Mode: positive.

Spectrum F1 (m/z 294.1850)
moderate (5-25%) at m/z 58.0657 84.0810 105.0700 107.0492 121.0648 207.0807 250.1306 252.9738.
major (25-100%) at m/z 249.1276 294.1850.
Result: Likely formula C20H23NO ([M+H]+, ion C20H24NO+). Confidence 0.92. Eluted at 200 s.
Structure candidates for C20H23NO [M+H]+, most likely first: CN(C)CCC=C1c2ccccc2CCc2cc(O)ccc21: 0.22; CN(C)CCC=C1c2ccccc2CCc2ccc(O)cc21: 0.10; CN(C)CCC=C1c2ccccc2CCc2c(O)cccc21 (in silico): 0.03; not listed: 0.65
Peaks: 58.0657 = C3H8N+; 84.0810 = C5H10N+; 105.0700 = C8H9+ loss of C12H15NO; 107.0492 = C7H7O+ loss of C13H17N; 121.0648 = C8H9O+ loss of C12H15N; 207.0807 = C15H11O+ loss of C5H13N; 249.1276 = C18H17O+ loss of C2H7N; 294.1850 = C20H24NO+ (precursor)

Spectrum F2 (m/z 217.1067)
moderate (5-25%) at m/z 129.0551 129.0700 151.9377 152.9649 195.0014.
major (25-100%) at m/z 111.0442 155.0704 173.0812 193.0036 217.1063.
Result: Ion formula C10H17O5+; adduct and structure open. Confidence 0.99. Eluted at 209 s.
Structure candidates, most likely first: Lactone G (AA-DEG), O=C1CCCCC(=O)OCCOCCO1 as [M+H]+: 0.30; bis(2-hydroxyethyl) hexanedioate, O=C(CCCCC(=O)OCCO)OCCO as [M+H-H2O]+: 0.10; 6-[2-(2-hydroxyethoxy)ethoxy]-6-oxohexanoic acid, O=C(O)CCCCC(=O)OCCOCCO as [M+H-H2O]+: 0.09; not listed: 0.51
Peaks: 111.0442 = C6H7O2+ loss of C4H10O3; 129.0551 = C6H9O3+ loss of C4H8O2; 155.0704 = C8H11O3+ loss of C2H6O2; 173.0812 = C8H13O4+ loss of C2H4O; 217.1063 = C10H17O5+ (precursor)

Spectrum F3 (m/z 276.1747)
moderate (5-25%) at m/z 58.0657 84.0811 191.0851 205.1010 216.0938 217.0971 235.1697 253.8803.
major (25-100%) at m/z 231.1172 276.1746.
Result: Likely formula C20H21N ([M+H]+, ion C20H22N+). Confidence 0.92. Eluted at 222 s.
Structure candidates for C20H21N [M+H]+, most likely first: cyclobenzaprine, CN(C)CCC=C1c2ccccc2C=Cc2ccccc21: 0.44; CN(C)CCC=C1C=c2ccccc2=Cc2ccccc21: 0.06; not listed: 0.50
Peaks: 58.0657 = C3H8N+; 84.0811 = C5H10N+ loss of C15H12; 191.0851 = C15H11+ loss of C5H11N; 205.1010 = C16H13+ loss of C4H9N; 231.1172 = C18H15+ loss of C2H7N; 276.1746 = C20H22N+ (precursor)

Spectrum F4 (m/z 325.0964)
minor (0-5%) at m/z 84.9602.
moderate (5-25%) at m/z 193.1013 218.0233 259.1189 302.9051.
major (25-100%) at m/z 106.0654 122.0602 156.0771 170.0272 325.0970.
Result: Likely formula C13H16N4O4S ([M+H]+, ion C13H17N4O4S+). Likely class: Benzene and substituted derivatives. Confidence 0.98. Eluted at 223 s.
Structure candidates for C13H16N4O4S [M+H]+, most likely first: CNc1ccc(S(=O)(=O)Nc2cc(OC)nc(OC)n2)cc1 (in silico): 0.15; not listed: 0.85
Peaks: 106.0654 = C7H8N+; 122.0602 = C7H8NO+; 156.0771 = C6H10N3O2+ loss of C7H7NO2S; 170.0272 = C7H8NO2S+ loss of C6H9N3O2; 218.0233 = C6H8N3O4S+ loss of C7H9N; 259.1189 = C13H15N4O2+ loss of H2O2S; 325.0970 = C13H17N4O4S+ (precursor)

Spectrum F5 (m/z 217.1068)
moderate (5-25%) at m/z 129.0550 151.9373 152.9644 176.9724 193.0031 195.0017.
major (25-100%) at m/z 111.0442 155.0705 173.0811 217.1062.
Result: Ion formula C10H17O5+; adduct and structure open. Confidence 0.99. Eluted at 231 s.
Structure candidates, most likely first: Lactone G (AA-DEG), O=C1CCCCC(=O)OCCOCCO1 as [M+H]+: 0.30; bis(2-hydroxyethyl) hexanedioate, O=C(CCCCC(=O)OCCO)OCCO as [M+H-H2O]+: 0.10; 6-[2-(2-hydroxyethoxy)ethoxy]-6-oxohexanoic acid, O=C(O)CCCCC(=O)OCCOCCO as [M+H-H2O]+: 0.09; not listed: 0.51
Peaks: 111.0442 = C6H7O2+ loss of C4H10O3; 129.0550 = C6H9O3+ loss of C4H8O2; 155.0705 = C8H11O3+ loss of C2H6O2; 173.0811 = C8H13O4+ loss of C2H4O; 217.1062 = C10H17O5+ (precursor)

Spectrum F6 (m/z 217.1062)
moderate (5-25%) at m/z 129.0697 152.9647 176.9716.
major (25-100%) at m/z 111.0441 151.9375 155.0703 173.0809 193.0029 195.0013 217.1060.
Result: Ion formula C10H17O5+; adduct and structure open. Confidence 0.99. Eluted at 241 s.
Structure candidates, most likely first: Lactone G (AA-DEG), O=C1CCCCC(=O)OCCOCCO1 as [M+H]+: 0.30; bis(2-hydroxyethyl) hexanedioate, O=C(CCCCC(=O)OCCO)OCCO as [M+H-H2O]+: 0.10; 6-[2-(2-hydroxyethoxy)ethoxy]-6-oxohexanoic acid, O=C(O)CCCCC(=O)OCCOCCO as [M+H-H2O]+: 0.09; not listed: 0.51
Peaks: 111.0441 = C6H7O2+ loss of C4H10O3; 155.0703 = C8H11O3+ loss of C2H6O2; 173.0809 = C8H13O4+ loss of C2H4O; 217.1060 = C10H17O5+ (precursor)

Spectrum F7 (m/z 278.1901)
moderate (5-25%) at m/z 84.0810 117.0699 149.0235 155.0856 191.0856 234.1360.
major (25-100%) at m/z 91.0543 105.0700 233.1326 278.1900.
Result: Ion formula C20H24N+; adduct and structure open. Confidence 1.00. Eluted at 246 s.
Peaks: 84.0810 = C5H10N+ loss of C15H14; 91.0543 = C7H7+ loss of C13H17N; 105.0700 = C8H9+ loss of C12H15N; 117.0699 = C9H9+ loss of C11H15N; 155.0856 = C12H11+ loss of C8H13N; 191.0856 = C15H11+ loss of C5H13N; 233.1326 = C18H17+ loss of C2H7N; 278.1900 = C20H24N+ (precursor)

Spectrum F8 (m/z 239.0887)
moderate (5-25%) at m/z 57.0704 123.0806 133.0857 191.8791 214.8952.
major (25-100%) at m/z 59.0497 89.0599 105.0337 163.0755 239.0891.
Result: Ion formula C10H16NaO5+; adduct and structure open. This ion alone may not settle the call. Confidence 0.96. Eluted at 248 s.
Peaks: 57.0704 = C4H9+ loss of C6H7NaO5; 59.0497 = C3H7O+ loss of C7H9NaO4; 89.0599 = C4H9O2+ loss of C6H7NaO3; 105.0337 = C7H5O+ loss of C3H11NaO4; 123.0806 = C8H11O+ loss of C2H5NaO4; 133.0857 = C6H13O3+ loss of C4H3NaO2; 163.0755 = C10H11O2+ loss of H5NaO3; 239.0891 = C10H16NaO5+ (precursor)

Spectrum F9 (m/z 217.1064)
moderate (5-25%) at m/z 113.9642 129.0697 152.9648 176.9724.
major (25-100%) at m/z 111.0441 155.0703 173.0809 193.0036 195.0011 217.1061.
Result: Ion formula C10H17O5+; adduct and structure open. Confidence 0.99. Eluted at 252 s.
Structure candidates, most likely first: Lactone G (AA-DEG), O=C1CCCCC(=O)OCCOCCO1 as [M+H]+: 0.30; bis(2-hydroxyethyl) hexanedioate, O=C(CCCCC(=O)OCCO)OCCO as [M+H-H2O]+: 0.10; 6-[2-(2-hydroxyethoxy)ethoxy]-6-oxohexanoic acid, O=C(O)CCCCC(=O)OCCOCCO as [M+H-H2O]+: 0.09; not listed: 0.51
Peaks: 111.0441 = C6H7O2+ loss of C4H10O3; 155.0703 = C8H11O3+ loss of C2H6O2; 173.0809 = C8H13O4+ loss of C2H4O; 217.1061 = C10H17O5+ (precursor)

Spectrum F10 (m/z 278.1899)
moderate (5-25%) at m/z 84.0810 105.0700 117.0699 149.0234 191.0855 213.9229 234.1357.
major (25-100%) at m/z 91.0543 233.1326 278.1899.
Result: Ion formula C20H24N+; adduct and structure open. Likely class: Dibenzocycloheptenes. Confidence 1.00. Eluted at 256 s.
Peaks: 84.0810 = C5H10N+ loss of C15H14; 91.0543 = C7H7+ loss of C13H17N; 105.0700 = C8H9+ loss of C12H15N; 117.0699 = C9H9+ loss of C11H15N; 191.0855 = C15H11+ loss of C5H13N; 233.1326 = C18H17+ loss of C2H7N; 278.1899 = C20H24N+ (precursor)

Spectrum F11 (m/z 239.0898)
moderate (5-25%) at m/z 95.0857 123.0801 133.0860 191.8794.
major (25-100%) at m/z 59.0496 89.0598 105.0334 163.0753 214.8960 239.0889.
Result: Ion formula C10H16NaO5+; adduct and structure open. This ion alone may not settle the call. Confidence 0.97. Eluted at 261 s.
Peaks: 59.0496 = C3H7O+ loss of C7H9NaO4; 89.0598 = C4H9O2+ loss of C6H7NaO3; 95.0857 = C7H11+ loss of C3H5NaO5; 105.0334 = C7H5O+ loss of C3H11NaO4; 123.0801 = C8H11O+ loss of C2H5NaO4; 133.0860 = C6H13O3+ loss of C4H3NaO2; 163.0753 = C10H11O2+ loss of H5NaO3; 239.0889 = C10H16NaO5+ (precursor)

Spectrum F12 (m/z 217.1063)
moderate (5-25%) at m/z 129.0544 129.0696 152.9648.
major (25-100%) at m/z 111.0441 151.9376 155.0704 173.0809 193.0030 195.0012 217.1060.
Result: Ion formula C10H17O5+; adduct and structure open. Confidence 0.99. Eluted at 262 s.
Structure candidates, most likely first: Lactone G (AA-DEG), O=C1CCCCC(=O)OCCOCCO1 as [M+H]+: 0.30; bis(2-hydroxyethyl) hexanedioate, O=C(CCCCC(=O)OCCO)OCCO as [M+H-H2O]+: 0.10; 6-[2-(2-hydroxyethoxy)ethoxy]-6-oxohexanoic acid, O=C(O)CCCCC(=O)OCCOCCO as [M+H-H2O]+: 0.09; not listed: 0.51
Peaks: 111.0441 = C6H7O2+ loss of C4H10O3; 129.0544 = C6H9O3+ loss of C4H8O2; 155.0704 = C8H11O3+ loss of C2H6O2; 173.0809 = C8H13O4+ loss of C2H4O; 217.1060 = C10H17O5+ (precursor)

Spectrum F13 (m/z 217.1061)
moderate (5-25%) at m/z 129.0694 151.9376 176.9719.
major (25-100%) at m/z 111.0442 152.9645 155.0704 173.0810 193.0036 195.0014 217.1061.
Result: Ion formula C10H17O5+; adduct and structure open. Confidence 0.99. Eluted at 273 s.
Structure candidates, most likely first: Lactone G (AA-DEG), O=C1CCCCC(=O)OCCOCCO1 as [M+H]+: 0.30; bis(2-hydroxyethyl) hexanedioate, O=C(CCCCC(=O)OCCO)OCCO as [M+H-H2O]+: 0.10; 6-[2-(2-hydroxyethoxy)ethoxy]-6-oxohexanoic acid, O=C(O)CCCCC(=O)OCCOCCO as [M+H-H2O]+: 0.09; not listed: 0.51
Peaks: 111.0442 = C6H7O2+ loss of C4H10O3; 155.0704 = C8H11O3+ loss of C2H6O2; 173.0810 = C8H13O4+ loss of C2H4O; 217.1061 = C10H17O5+ (precursor)

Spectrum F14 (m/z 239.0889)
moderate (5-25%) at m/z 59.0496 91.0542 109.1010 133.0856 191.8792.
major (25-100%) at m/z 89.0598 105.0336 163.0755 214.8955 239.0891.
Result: Ion formula C10H16NaO5+; adduct and structure open. This ion alone may not settle the call. Confidence 0.97. Eluted at 274 s.
Peaks: 59.0496 = C3H7O+ loss of C7H9NaO4; 89.0598 = C4H9O2+ loss of C6H7NaO3; 91.0542 = C7H7+ loss of C3H9NaO5; 105.0336 = C7H5O+ loss of C3H11NaO4; 109.1010 = C8H13+ loss of C2H3NaO5; 133.0856 = C6H13O3+ loss of C4H3NaO2; 163.0755 = C10H11O2+ loss of H5NaO3; 239.0891 = C10H16NaO5+ (precursor)

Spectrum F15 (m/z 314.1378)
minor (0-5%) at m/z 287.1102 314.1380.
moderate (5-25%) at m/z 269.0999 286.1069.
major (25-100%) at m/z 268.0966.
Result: Coumarin 314, CCOC(=O)c1cc2cc3c4c(c2oc1=O)CCCN4CCC3; C18H19NO4, [M+H]+. No standard was run. Confidence 0.93. Eluted at 280 s.
Structure candidates for C18H19NO4 [M+H]+, most likely first: Coumarin 314, CCOC(=O)c1cc2cc3c4c(c2oc1=O)CCCN4CCC3: 0.93; not listed: 0.07
Peaks: 268.0966 = C16H14NO3+ loss of C2H6O; 286.1069 = C16H16NO4+ loss of C2H4; 314.1380 = C18H20NO4+ (precursor)

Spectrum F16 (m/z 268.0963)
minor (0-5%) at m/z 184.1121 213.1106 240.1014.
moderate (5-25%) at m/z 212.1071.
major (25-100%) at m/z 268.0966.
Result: Ion formula C16H14NO3+; adduct and structure open. Likely class: Coumarins and derivatives. Confidence 0.99. Eluted at 280 s.
Structure candidates for C16H15NO4 [M+H-H2O]+, most likely first: Coumarin 343, O=C(O)c1cc2cc3c4c(c2oc1=O)CCCN4CCC3: 0.30; not listed: 0.70
Peaks: 184.1121 = C13H14N+ loss of C3O3; 212.1071 = C14H14NO+ loss of C2O2; 240.1014 = C15H14NO2+ loss of CO; 268.0966 = C16H14NO3+ (precursor)

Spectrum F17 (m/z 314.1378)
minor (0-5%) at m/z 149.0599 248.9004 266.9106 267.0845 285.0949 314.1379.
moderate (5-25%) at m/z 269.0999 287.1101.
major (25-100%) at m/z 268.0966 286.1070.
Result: Coumarin 314, CCOC(=O)c1cc2cc3c4c(c2oc1=O)CCCN4CCC3; C18H19NO4, [M+H]+. No standard was run. Confidence 0.94. Eluted at 290 s.
Structure candidates for C18H19NO4 [M+H]+, most likely first: Coumarin 314, CCOC(=O)c1cc2cc3c4c(c2oc1=O)CCCN4CCC3: 0.94; not listed: 0.06
Peaks: 268.0966 = C16H14NO3+ loss of C2H6O; 286.1070 = C16H16NO4+ loss of C2H4; 314.1379 = C18H20NO4+ (precursor)

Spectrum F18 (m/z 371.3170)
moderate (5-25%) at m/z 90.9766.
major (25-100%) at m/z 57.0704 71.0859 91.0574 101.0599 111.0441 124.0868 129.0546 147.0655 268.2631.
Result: Level 3: C22H42O4 | [M+H]+ | Di(2-ethylhexyl) adipate or isomer | CCCCC(CC)COC(=O)CCCCC(=O)OCC(CC)CCCC. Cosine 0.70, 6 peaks. Eluted at 294 s.
Peaks: 57.0704 = C4H9+; 71.0859 = C5H11+; 101.0599 = C5H9O2+; 111.0441 = C6H7O2+; 129.0546 = C6H9O3+; 147.0655 = C6H11O4+

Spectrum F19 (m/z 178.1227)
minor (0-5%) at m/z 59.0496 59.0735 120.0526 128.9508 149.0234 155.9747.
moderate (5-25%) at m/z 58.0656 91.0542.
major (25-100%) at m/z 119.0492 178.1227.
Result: Ion formula C11H16NO+; adduct and structure open. Confidence 1.00. Eluted at 296 s.
Structure candidates for C11H16NO [M]+, most likely first: (3-formylphenyl)methyl-trimethylazanium, C[N+](C)(C)Cc1cccc(C=O)c1: 0.31; (2-formylphenyl)methyl-trimethylazanium, C[N+](C)(C)Cc1ccccc1C=O: 0.27; trimethyl(phenacyl)azanium, C[N+](C)(C)CC(=O)c1ccccc1: 0.16; (4-formylphenyl)methyl-trimethylazanium, C[N+](C)(C)Cc1ccc(C=O)cc1: 0.04; not listed: 0.22
Peaks: 58.0656 = C3H8N+ loss of C8H8O; 59.0496 = C3H7O+ loss of C8H9N; 91.0542 = C7H7+ loss of C4H9NO; 119.0492 = C8H7O+ loss of C3H9N; 178.1227 = C11H16NO+ (precursor)

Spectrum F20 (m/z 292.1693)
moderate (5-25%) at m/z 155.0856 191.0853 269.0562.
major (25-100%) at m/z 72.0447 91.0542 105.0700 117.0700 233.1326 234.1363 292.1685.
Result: Likely formula C20H21NO ([M+H]+, ion C20H22NO+). Confidence 0.96. Eluted at 298 s.
Structure candidates for C20H21NO [M+H]+, most likely first: CN(C=O)CCC=C1c2ccccc2CCc2ccccc21: 0.30; CC(=O)NCCC=C1c2ccccc2CCc2ccccc21 (in silico): 0.07; not listed: 0.63
Peaks: 72.0447 = C3H6NO+; 91.0542 = C7H7+; 105.0700 = C8H9+ loss of C12H13NO; 117.0700 = C9H9+ loss of C11H13NO; 155.0856 = C12H11+ loss of C8H11NO; 191.0853 = C15H11+ loss of C5H11NO; 233.1326 = C18H17+ loss of C2H5NO; 292.1685 = C20H22NO+ (precursor)

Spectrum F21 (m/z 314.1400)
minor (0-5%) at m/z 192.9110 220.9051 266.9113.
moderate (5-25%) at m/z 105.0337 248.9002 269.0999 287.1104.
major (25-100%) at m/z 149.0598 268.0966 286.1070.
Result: Coumarin 314, CCOC(=O)c1cc2cc3c4c(c2oc1=O)CCCN4CCC3; C18H19NO4, [M+H]+. No standard was run. Likely class: Coumarins and derivatives. Confidence 0.95. Eluted at 301 s.
Structure candidates for C18H19NO4 [M+H]+, most likely first: Coumarin 314, CCOC(=O)c1cc2cc3c4c(c2oc1=O)CCCN4CCC3: 0.95; not listed: 0.05
Peaks: 105.0337 = C7H5O+; 149.0598 = C9H9O2+ loss of C9H11NO2; 268.0966 = C16H14NO3+ loss of C2H6O; 286.1070 = C16H16NO4+ loss of C2H4

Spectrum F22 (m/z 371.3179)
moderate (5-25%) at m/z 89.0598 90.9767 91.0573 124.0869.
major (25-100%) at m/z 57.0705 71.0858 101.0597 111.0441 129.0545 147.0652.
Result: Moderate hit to Di(2-ethylhexyl) adipate, CCCCC(CC)COC(=O)CCCCC(=O)OCC(CC)CCCC; C22H42O4 as [M+H]+. The formula is firmer than the structure. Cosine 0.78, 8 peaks. Eluted at 305 s.
Peaks: 57.0705 = C4H9+; 71.0858 = C5H11+; 101.0597 = C5H9O2+; 111.0441 = C6H7O2+; 129.0545 = C6H9O3+; 147.0652 = C6H11O4+

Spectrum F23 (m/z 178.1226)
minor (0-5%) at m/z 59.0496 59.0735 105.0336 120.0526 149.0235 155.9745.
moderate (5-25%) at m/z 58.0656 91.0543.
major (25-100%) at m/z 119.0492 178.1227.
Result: Ion formula C11H16NO+; adduct and structure open. Confidence 1.00. Eluted at 307 s.
Structure candidates for C11H16NO [M]+, most likely first: (3-formylphenyl)methyl-trimethylazanium, C[N+](C)(C)Cc1cccc(C=O)c1: 0.31; (2-formylphenyl)methyl-trimethylazanium, C[N+](C)(C)Cc1ccccc1C=O: 0.27; trimethyl(phenacyl)azanium, C[N+](C)(C)CC(=O)c1ccccc1: 0.16; (4-formylphenyl)methyl-trimethylazanium, C[N+](C)(C)Cc1ccc(C=O)cc1: 0.04; not listed: 0.22
Peaks: 58.0656 = C3H8N+ loss of C8H8O; 59.0496 = C3H7O+ loss of C8H9N; 91.0543 = C7H7+ loss of C4H9NO; 119.0492 = C8H7O+ loss of C3H9N; 178.1227 = C11H16NO+ (precursor)

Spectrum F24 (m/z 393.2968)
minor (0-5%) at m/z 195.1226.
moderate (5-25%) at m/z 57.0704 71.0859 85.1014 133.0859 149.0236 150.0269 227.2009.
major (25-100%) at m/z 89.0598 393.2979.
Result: Likely formula C22H42O4 ([M+Na]+, ion C22H42NaO4+). Confidence 0.93. Eluted at 321 s.
Structure candidates for C22H42O4 [M+Na]+, most likely first: Dioctyl adipate, CCCCCCCCOC(=O)CCCCC(=O)OCCCCCCCC: 0.13; bis(6-methylheptyl) hexanedioate, CC(C)CCCCCOC(=O)CCCCC(=O)OCCCCCC(C)C: 0.04; 1-O-butyl 10-O-octyl decanedioate, CCCCCCCCOC(=O)CCCCCCCCC(=O)OCCCC: 0.03; Di(2-ethylhexyl) adipate, CCCCC(CC)COC(=O)CCCCC(=O)OCC(CC)CCCC: 0.03; not listed: 0.77
Peaks: 57.0704 = C4H9+; 71.0859 = C5H11+; 85.1014 = C6H13+; 227.2009 = C14H27O2+ loss of C8H15NaO2; 393.2979 = C22H42NaO4+ (precursor)

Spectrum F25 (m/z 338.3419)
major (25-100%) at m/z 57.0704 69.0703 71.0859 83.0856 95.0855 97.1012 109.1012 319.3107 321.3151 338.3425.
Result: [M+H]+ of FA 22:1 amide, C22H43NO; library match, given at the level the spectrum supports. Eluted at 325 s.
Peaks: 57.0704 = C4H9+; 69.0703 = C5H9+; 71.0859 = C5H11+; 83.0856 = C6H11+; 95.0855 = C7H11+; 97.1012 = C7H13+; 109.1012 = C8H13+; 321.3151 = C22H41O+ loss of NH3; 338.3425 = C22H44NO+ (precursor)

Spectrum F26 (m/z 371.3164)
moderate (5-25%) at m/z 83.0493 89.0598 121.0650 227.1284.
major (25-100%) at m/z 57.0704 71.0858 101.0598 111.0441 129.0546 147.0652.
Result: Tentative: Di(2-ethylhexyl) adipate (C22H42O4, [M+H]+), CCCCC(CC)COC(=O)CCCCC(=O)OCC(CC)CCCC, or a close isomer. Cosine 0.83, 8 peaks. Eluted at 326 s.
Peaks: 57.0704 = C4H9+; 71.0858 = C5H11+; 83.0493 = C5H7O+; 101.0598 = C5H9O2+; 111.0441 = C6H7O2+; 129.0546 = C6H9O3+; 147.0652 = C6H11O4+

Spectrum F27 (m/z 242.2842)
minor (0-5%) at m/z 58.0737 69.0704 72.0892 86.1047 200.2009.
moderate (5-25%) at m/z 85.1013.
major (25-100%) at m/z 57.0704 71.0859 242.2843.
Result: Ion formula C16H36N+; adduct and structure open. Confidence 1.00. Eluted at 328 s.
Peaks: 57.0704 = C4H9+ loss of C12H27N; 71.0859 = C5H11+ loss of C11H25N; 85.1013 = C6H13+ loss of C10H23N; 242.2843 = C16H36N+ (precursor)

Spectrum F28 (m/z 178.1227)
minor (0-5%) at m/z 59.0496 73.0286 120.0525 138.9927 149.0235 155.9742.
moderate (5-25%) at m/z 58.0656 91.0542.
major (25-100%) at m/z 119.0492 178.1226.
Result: Ion formula C11H16NO+; adduct and structure open. Confidence 1.00. Eluted at 329 s.
Structure candidates for C11H16NO [M]+, most likely first: (3-formylphenyl)methyl-trimethylazanium, C[N+](C)(C)Cc1cccc(C=O)c1: 0.31; (2-formylphenyl)methyl-trimethylazanium, C[N+](C)(C)Cc1ccccc1C=O: 0.27; trimethyl(phenacyl)azanium, C[N+](C)(C)CC(=O)c1ccccc1: 0.16; (4-formylphenyl)methyl-trimethylazanium, C[N+](C)(C)Cc1ccc(C=O)cc1: 0.04; not listed: 0.22
Peaks: 58.0656 = C3H8N+ loss of C8H8O; 59.0496 = C3H7O+ loss of C8H9N; 91.0542 = C7H7+ loss of C4H9NO; 119.0492 = C8H7O+ loss of C3H9N; 178.1226 = C11H16NO+ (precursor)

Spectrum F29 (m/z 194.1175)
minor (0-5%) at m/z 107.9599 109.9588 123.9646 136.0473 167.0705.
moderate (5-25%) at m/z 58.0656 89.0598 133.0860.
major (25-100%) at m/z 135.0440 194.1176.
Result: Ion formula C11H16NO2+; adduct and structure open. Confidence 1.00. Eluted at 329 s.
Structure candidates for C11H16NO2 [M]+, most likely first: (4-carboxyphenyl)methyl-trimethylazanium, C[N+](C)(C)Cc1ccc(C(=O)O)cc1: 0.15; not listed: 0.85
Peaks: 58.0656 = C3H8N+ loss of C8H8O2; 135.0440 = C8H7O2+ loss of C3H9N; 194.1176 = C11H16NO2+ (precursor)

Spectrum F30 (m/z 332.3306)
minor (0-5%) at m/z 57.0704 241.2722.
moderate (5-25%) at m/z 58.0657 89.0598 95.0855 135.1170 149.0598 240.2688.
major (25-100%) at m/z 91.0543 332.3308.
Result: [M]+ of C23H42N: Benzyl-dimethyl-tetradecylammonium, CCCCCCCCCCCCCC[N+](C)(C)Cc1ccccc1, or an isomer much like it. Confidence 0.95. Eluted at 342 s.
Structure candidates for C23H42N [M]+, most likely first: Benzyl-dimethyl-tetradecylammonium, CCCCCCCCCCCCCC[N+](C)(C)Cc1ccccc1: 0.48; not listed: 0.52
Peaks: 57.0704 = C4H9+; 58.0657 = C3H8N+; 91.0543 = C7H7+; 95.0855 = C7H11+; 135.1170 = C10H15+ loss of C13H27N; 240.2688 = C16H34N+ loss of C7H8; 332.3308 = C23H42N+ (precursor)

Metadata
MS platform: Q Exactive
Material: sulfa drug standard mix (sulfamethazine, sulfamethizole, sulfachloropyridazine, amitriptyline, coumarin 314)
Run type: standard
Study: ONR RatStudy
